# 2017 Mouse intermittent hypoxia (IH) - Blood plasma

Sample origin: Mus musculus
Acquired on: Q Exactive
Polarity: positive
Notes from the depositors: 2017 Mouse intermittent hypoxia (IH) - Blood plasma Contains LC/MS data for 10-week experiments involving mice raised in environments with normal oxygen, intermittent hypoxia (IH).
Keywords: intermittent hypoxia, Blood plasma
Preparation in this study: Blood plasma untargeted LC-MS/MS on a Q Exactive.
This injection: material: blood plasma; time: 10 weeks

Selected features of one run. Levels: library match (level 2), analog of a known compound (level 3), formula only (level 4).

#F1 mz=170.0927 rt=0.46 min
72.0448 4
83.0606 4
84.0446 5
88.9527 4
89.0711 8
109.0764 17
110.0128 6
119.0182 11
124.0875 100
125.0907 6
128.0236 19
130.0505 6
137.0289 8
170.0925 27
Tentative: 1-Methyl-L-histidine (C7H11N3O2, [M+H]+), Cn1cnc(CC(N)C(=O)O)c1, or a close isomer. Ambiguous: 3-methylhistidine (Cn1cncc1CC(N)C(=O)O) fits too. Class: Carboxylic acids and derivatives.
Peaks: 72.0448: C3H6NO+ loss of C4H6N2O; 83.0606: C4H7N2+ loss of C3H5NO2; 89.0711: C3H9N2O+ loss of C4H3NO; 109.0764: C6H9N2+ loss of CH3NO2; 124.0875: C6H10N3+ loss of CH2O2; 170.0925: precursor

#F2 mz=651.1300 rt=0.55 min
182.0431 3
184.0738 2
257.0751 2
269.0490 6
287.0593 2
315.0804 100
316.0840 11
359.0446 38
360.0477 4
No confident match or formula.

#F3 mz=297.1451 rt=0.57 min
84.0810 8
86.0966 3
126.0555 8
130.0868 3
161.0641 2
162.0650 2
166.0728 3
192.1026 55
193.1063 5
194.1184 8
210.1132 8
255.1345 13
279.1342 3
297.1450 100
Ion C14H21N2O5+, likely [M+H]+ of C14H20N2O5; structure open. Class: Carboxylic acids and derivatives. Confidence 0.84.
Ranked candidates for C14H20N2O5 [M+H]+: CC(=O)NC(CCCCn1cc(O)c(=O)cc1C)C(=O)O (in silico), p=0.10; CC(=O)NC(CCCCn1ccc(=O)c(O)c1C)C(=O)O (in silico), p=0.05; CC(=O)NC(CCCCNCC(=O)c1ccco1)C(=O)O (in silico), p=0.03; none of these, p=0.82
Peaks: 84.0810: C5H10N+; 86.0966: C5H12N+; 126.0555: C6H8NO2+; 130.0868: C6H12NO2+; 192.1026: C11H14NO2+; 194.1184: C11H16NO2+; 210.1132: C11H16NO3+ loss of C3H5NO2; 255.1345: C12H19N2O4+ loss of C2H2O; 279.1342: C14H19N2O4+ loss of H2O; 297.1450: precursor

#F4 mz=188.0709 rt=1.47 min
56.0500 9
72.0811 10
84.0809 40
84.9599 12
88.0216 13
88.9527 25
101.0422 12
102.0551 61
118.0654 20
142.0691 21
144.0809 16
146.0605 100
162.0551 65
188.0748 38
Ion formula C11H10NO2+; adduct and structure open. Confidence 0.99.
Peaks: 56.0500: C3H6N+; 118.0654: C8H8N+ loss of C3H2O2; 144.0809: C10H10N+ loss of CO2; 146.0605: C9H8NO+ loss of C2H2O; 162.0551: C9H8NO2+ loss of C2H2

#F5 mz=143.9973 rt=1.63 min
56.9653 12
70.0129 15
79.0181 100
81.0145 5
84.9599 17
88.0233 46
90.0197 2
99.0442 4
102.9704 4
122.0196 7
Unassigned.
